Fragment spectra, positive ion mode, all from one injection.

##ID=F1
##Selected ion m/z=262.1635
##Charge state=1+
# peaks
    79.0524 5 (C6H7+)
    88.0395 6
    93.0691 11 (C7H9+)
    107.0481 6 (C7H7O+)
    110.0694 9
    116.0688 8 (C5H10NO2+)
    120.0801 23 (C8H10N+)
    121.1001 12 (C9H13+)
    131.0828 11
    138.1251 43
    145.0977 6
    149.0901 6
    163.1113 5
    166.1205 38 (C10H16NO+)
    167.1290 6
    180.1369 7 (C11H18NO+)
    182.1533 31
    184.1317 100 (C10H18NO2+)
    185.1354 13
    202.1490 8
    208.1350 11
    226.1404 24 (C12H20NO3+)
Ion C12H24NO5+, likely [M+H]+ of C12H23NO5; structure open. Elutes at 2.5 min.

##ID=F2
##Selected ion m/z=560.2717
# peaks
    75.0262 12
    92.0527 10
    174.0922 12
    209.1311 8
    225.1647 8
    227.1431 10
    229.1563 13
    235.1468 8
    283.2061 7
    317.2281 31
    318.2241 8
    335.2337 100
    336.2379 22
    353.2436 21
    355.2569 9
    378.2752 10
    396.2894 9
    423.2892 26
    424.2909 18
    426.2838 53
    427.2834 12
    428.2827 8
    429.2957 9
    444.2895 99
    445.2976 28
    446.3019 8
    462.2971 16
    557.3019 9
No confident match or formula. Elutes at 4.6 min.

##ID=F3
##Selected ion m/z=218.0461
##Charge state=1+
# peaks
    110.0582 3
    121.0506 14 (C7H7NO+•)
    122.0578 13 (C7H8NO+)
    138.0530 28 (C7H8NO2+)
    139.0590 3
    203.0229 100 (C7H9NO4S+•)
    204.0262 7
    205.0196 4
    218.0464 12 (C8H12NO4S+ precursor)
Ion C8H12NO4S+, likely [M+H]+ of C8H11NO4S; structure open. Elutes at 0.3 min.
Chance of each structure for C8H11NO4S [M+H]+: 4-amino-5-methoxy-2-methylbenzenesulfonic acid, COc1cc(S(=O)(=O)O)c(C)cc1N (0.28); 4-methoxy-3-(methylamino)benzenesulfonic acid, CNc1cc(S(=O)(=O)O)ccc1OC (0.08); not listed (0.64)

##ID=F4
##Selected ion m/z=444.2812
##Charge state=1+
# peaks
    72.0806 17 (C4H10N+)
    86.0958 16 (C5H12N+)
    110.0665 8
    120.0792 5 (C8H10N+)
    127.0854 17 (C6H11N2O+)
    129.1001 12 (C6H13N2O+)
    130.0635 7 (C9H8N+)
    130.0841 9 (C6H12NO2+)
    132.1013 9 (C6H14NO2+)
    136.0746 12 (C8H10NO+)
    141.1004 23 (C7H13N2O+)
    157.0609 6
    159.0887 10
    169.0952 51 (C8H13N2O2+)
    173.0909 11 (C7H13N2O3+)
    186.1223 82 (C8H16N3O2+)
    187.1075 8
    197.0914 21 (C12H11N3+•)
    201.0834 6
    201.1178 5
    206.1139 10
    214.1172 100 (C9H16N3O3+)
    215.1234 6
    229.1194 5 (C15H17O2+)
    231.1712 7 (C16H23O+)
    245.1820 6
    268.1640 12
    313.1874 9 (C19H25N2O2+)
Ion C20H38N5O6+, likely [M+H]+ of C20H37N5O6; structure open. Elutes at 3.1 min.

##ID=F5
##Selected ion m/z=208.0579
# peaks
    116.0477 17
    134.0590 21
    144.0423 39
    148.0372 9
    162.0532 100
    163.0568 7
No confident match or formula. Elutes at 1.7 min.

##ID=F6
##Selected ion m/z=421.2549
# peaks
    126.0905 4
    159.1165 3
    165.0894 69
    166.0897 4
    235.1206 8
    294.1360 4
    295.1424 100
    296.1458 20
Unassigned. Elutes at 4.1 min.

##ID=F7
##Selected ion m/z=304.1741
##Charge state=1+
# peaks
    85.0275 52 (C4H5O2+)
    97.0646 17 (C6H9O+)
    115.0722 20
    125.0586 100 (C7H9O2+)
    126.0605 9
    129.1009 5
    143.0686 38 (C7H11O3+)
    144.1004 14 (C7H14NO2+)
    227.0891 22 (C11H15O5+)
    245.1020 20
    304.1734 39 (C14H26NO6+ precursor)
[M+H]+ of CAR 7:1;O2, C14H25NO6 (rule-based lipid annotation). Only the carbons, unsaturation and extra oxygens of the chain are known. Elutes at 1.1 min.

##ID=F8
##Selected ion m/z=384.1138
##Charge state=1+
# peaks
    136.0596 11
    162.0764 20 (C7H8N5+)
    188.0538 13
    189.0581 3
    192.0493 14
    206.0651 8
    234.0603 17 (C9H8N5O3+)
    252.0710 100 (C9H10N5O4+)
    253.0730 10
S-N6-succinyladenosine, C14H17N5O8, [M+H]+, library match (level 2). SMILES O=C(O)CC(Nc1ncnc2c1ncn2C1OC(CO)C(O)C1O)C(=O)O No standard was run, so an isomer is possible. (Purine nucleosides). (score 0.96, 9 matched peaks). Elutes at 0.7 min.

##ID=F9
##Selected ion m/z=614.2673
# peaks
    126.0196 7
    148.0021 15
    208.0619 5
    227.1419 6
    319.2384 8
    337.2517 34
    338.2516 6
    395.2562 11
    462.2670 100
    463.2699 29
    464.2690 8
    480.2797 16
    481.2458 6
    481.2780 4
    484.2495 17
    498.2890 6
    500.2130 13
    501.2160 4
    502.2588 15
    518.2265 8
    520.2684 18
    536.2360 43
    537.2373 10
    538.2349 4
No confident match or formula. Elutes at 3.8 min.

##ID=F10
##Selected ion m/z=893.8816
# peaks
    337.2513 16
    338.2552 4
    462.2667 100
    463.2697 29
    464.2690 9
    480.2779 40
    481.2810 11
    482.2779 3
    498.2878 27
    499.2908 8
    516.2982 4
No annotation. Elutes at 3.8 min.

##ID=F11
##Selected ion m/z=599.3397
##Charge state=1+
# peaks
    70.0656 4
    86.0943 6
    141.1003 32 (C7H13N2O+)
    157.1323 5 (C8H17N2O+)
    169.0950 100 (C8H13N2O2+)
    170.0980 9
    185.1271 7 (C9H17N2O2+)
    201.1221 29 (C9H17N2O3+)
    202.1226 3
    203.1367 18 (C9H19N2O3+)
    204.1383 4
    229.1157 17 (C10H17N2O4+)
    254.1849 7
    274.1745 4
    282.1789 32 (C14H24N3O3+)
    283.1813 5
    284.1232 4
    326.1700 32
    327.1734 5
    369.2099 4
    371.2284 50 (C22H31N2O3+)
    372.2320 8
    397.2063 30
    398.2124 7
    482.3000 3
    510.2915 7
Ion C27H47N6O9+, likely [M+H]+ of C27H46N6O9; structure open. Class: Polypeptides. Elutes at 3.3 min.

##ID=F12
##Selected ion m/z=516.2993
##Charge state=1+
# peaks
    119.0837 9 (C9H11+)
    126.0198 100 (C2H8NO3S+)
    145.1006 9 (C11H13+)
    147.1148 14 (C11H15+)
    149.1295 7
    159.1148 23 (C12H15+)
    161.1304 23 (C12H17+)
    173.1297 10 (C13H17+)
    175.1098 7 (C12H15O+)
    175.1450 9
    177.1254 12 (C12H17O+)
    185.1298 12 (C14H17+)
    189.1259 7 (C13H17O+)
    199.1473 16 (C15H19+)
    208.0613 22 (C7H14NO4S+)
    211.1457 7 (C16H19+)
    213.1605 11 (C16H21+)
    227.1406 9 (C16H19O+)
    309.2550 7 (C23H33+)
    319.2402 27
    320.2443 9
    337.2516 77 (C21H37OS+)
    338.2569 18
    355.2612 33
    462.2656 65 (C26H40NO4S+)
    463.2702 23
    480.2761 22 (C26H42NO5S+)
    481.2773 8
[M+H]+ of taurohyocholic acid (C26H45NO7S); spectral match. CC(CCC(=O)NCCS(=O)(=O)O)C1CCC2C3C(O)C(O)C4CC(O)CCC4(C)C3CCC12C. Elutes at 4.0 min.

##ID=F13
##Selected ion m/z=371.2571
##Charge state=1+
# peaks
    107.0843 17 (C8H11+)
    119.0844 16 (C9H11+)
    121.0986 12
    133.0988 16 (C10H13+)
    145.1000 31 (C11H13+)
    147.1135 16
    157.0997 18 (C12H13+)
    159.1149 37 (C12H15+)
    161.1311 11 (C12H17+)
    171.1149 16 (C13H15+)
    173.1304 18 (C13H17+)
    185.1311 14 (C14H17+)
    187.1452 11 (C14H19+)
    197.1310 16 (C15H17+)
    199.1464 14 (C15H19+)
    211.1458 18 (C16H19+)
    225.1611 11 (C17H21+)
    237.1610 11 (C18H21+)
    245.1513 13 (C16H21O2+)
    252.1847 14 (C19H24+•)
    255.1725 14 (C18H23O+)
    259.1661 19 (C17H23O2+)
    261.1834 18 (C17H25O2+)
    335.2370 14
    353.2448 70 (C24H33O2+)
    354.2495 13
    355.2593 15
    371.2563 100 (C24H35O3+ precursor)
The ion is C24H35O3+. Class: Steroids and steroid derivatives. Elutes at 4.4 min.

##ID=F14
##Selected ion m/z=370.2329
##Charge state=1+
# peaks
    86.0948 3
    95.0586 6 (C5H7N2+)
    110.0696 99 (C5H8N3+)
    111.0724 6
    112.0849 4 (C5H10N3+)
    120.0796 4
    129.1006 4
    136.0745 3
    156.0744 49 (C6H10N3O2+)
    157.0759 3
    324.2266 48 (C17H30N3O3+)
    325.2267 9
    370.2326 100 (C18H32N3O5+ precursor)
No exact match. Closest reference: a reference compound, CCCCCCCCCCCC(=O)NC(Cc1c[nH]cn1)C(=O)O ([M+H]+ 338.2438), shifted by +31.9898 (+O2). That gives C18H31N3O5 ([M+H]+). Probably two more oxygens; the site is not known. The link is tentative. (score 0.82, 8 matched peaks). Elutes at 2.9 min.

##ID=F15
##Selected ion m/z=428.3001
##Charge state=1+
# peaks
    81.0690 8 (C6H9+)
    85.0274 50 (C4H5O2+)
    107.0838 10 (C8H11+)
    119.0840 7 (C9H11+)
    121.0998 15 (C9H13+)
    122.1041 8
    123.0789 7 (C8H11O+)
    131.0825 8
    133.0993 12 (C10H13+)
    135.1155 9 (C10H15+)
    137.0950 19 (C9H13O+)
    144.1012 11 (C7H14NO2+)
    145.0983 15
    147.1147 22 (C11H15+)
    149.0927 10
    151.1103 8 (C10H15O+)
    157.0986 9 (C12H13+)
    159.1145 21 (C12H15+)
    161.1293 10
    185.1366 9
    197.1285 7
    213.1594 15
    231.1735 13 (C16H23O+)
    249.1814 34 (C16H25O2+)
    337.2507 7
    351.2159 9
    355.2609 34
    428.2993 100 (C23H42NO6+ precursor)
Lipid: CAR 16:2;O2 (C23H41NO6, [M+H]+). Elutes at 4.9 min.

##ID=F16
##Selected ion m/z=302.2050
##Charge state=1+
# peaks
    81.0683 6 (C6H9+)
    86.0953 81 (C5H12N+)
    102.0897 34 (C5H12NO+)
    110.0701 10 (C5H8N3+)
    120.0793 6 (C8H10N+)
    123.1136 21
    129.1031 16
    132.1022 7
    143.1157 100 (C7H15N2O+)
    145.0466 13
    159.0618 7
    193.1354 5
    202.1051 26 (C9H16NO4+)
    216.1198 12 (C10H18NO4+)
Ion C14H28N3O4+, likely [M+H]+ of C14H27N3O4; structure open. Elutes at 3.1 min.

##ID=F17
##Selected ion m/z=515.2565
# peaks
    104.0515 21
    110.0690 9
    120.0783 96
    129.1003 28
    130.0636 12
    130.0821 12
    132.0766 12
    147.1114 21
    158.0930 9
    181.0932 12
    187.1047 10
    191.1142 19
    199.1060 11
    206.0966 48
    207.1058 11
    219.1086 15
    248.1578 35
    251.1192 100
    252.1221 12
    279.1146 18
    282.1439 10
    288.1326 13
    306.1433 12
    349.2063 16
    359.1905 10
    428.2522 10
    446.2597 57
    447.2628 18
No confident match or formula. Elutes at 3.4 min.

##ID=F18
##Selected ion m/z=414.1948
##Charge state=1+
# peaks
    123.0768 3
    123.1161 3
    126.0208 7 (C2H8NO3S+)
    139.1117 3
    151.0735 100 (C9H11O2+)
    152.0773 13
    177.0919 4
    191.1041 16 (C12H15O2+)
    192.1094 3
    203.1048 4
    215.1034 3
    264.1231 5 (C11H22NO4S+)
    271.1645 4
    276.1273 4
    289.1762 3
The ion is C20H32NO6S+. Elutes at 4.2 min.

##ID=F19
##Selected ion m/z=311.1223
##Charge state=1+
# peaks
    84.0438 12 (C4H6NO+)
    119.0453 14
    121.0621 4
    123.0423 49 (C7H7O2+)
    130.0470 7
    136.0733 100 (C8H10NO+ tyrosine immonium)
    137.0759 3
    147.0422 24 (C9H7O2+)
    148.0450 4
    165.0523 53 (C9H9O3+)
    166.0563 6
    182.0805 7 (C9H12NO3+)
    202.0825 11
    248.0898 6 (C13H14NO4+)
    294.0958 7 (C14H16NO6+)
Neutral formula C14H18N2O6 ([M+H]+); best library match Glutamyltyrosine, SMILES NC(CCC(=O)NC(Cc1ccc(O)cc1)C(=O)O)C(=O)O. A positional isomer or stereoisomer could give the same spectrum. (Organic acids and derivatives > Carboxylic acids and derivatives). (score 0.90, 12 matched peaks). Elutes at 0.6 min.

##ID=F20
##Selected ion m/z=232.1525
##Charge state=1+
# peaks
    74.0589 5 (C3H8NO+)
    84.0800 11 (C5H10N+)
    85.0279 100 (C4H5O2+)
    129.0751 4
    144.0988 7
    173.0774 5
    232.1512 16 (C11H22NO4+ precursor)
The ion is C11H22NO4+. Class: Fatty Acyls. Elutes at 0.7 min.

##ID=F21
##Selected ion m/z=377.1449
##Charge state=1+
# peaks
    172.0855 22 (C10H10N3+)
    198.0637 5 (C11H8N3O+)
    200.0788 6 (C11H10N3O+)
    216.0737 11
    243.0854 100
    244.0886 13
    359.1336 5 (C17H19N4O5+)
    377.1442 27 (C17H21N4O6+ precursor)
Neutral formula C17H20N4O6 ([M+H]+); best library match Riboflavin, SMILES Cc1cc2nc3c(=O)[nH]c(=O)nc-3n(CC(O)C(O)C(O)CO)c2cc1C. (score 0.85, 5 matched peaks). Elutes at 2.8 min.

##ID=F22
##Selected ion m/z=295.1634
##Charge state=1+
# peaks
    84.0813 5
    91.0526 16 (C7H7+)
    109.0628 4 (C7H9O+)
    119.0475 15 (C8H7O+)
    120.0808 6
    136.0739 100 (C8H10NO+)
    137.0780 7
H-Tyr-Leu-OH, CC(C)CC(NC(=O)C(N)Cc1ccc(O)cc1)C(=O)O or a close isomer (C15H22N2O4, [M+H]+). Elutes at 2.3 min.
Chance of each structure for C15H22N2O4 [M+H]+: H-Tyr-Leu-OH, CC(C)CC(NC(=O)C(N)Cc1ccc(O)cc1)C(=O)O (0.40); H-Tyr-Ile-OH, CCC(C)C(NC(=O)C(N)Cc1ccc(O)cc1)C(=O)O (0.09); not listed (0.51)

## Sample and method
Sample origin: Mus musculus
Acquired on: impact
Method: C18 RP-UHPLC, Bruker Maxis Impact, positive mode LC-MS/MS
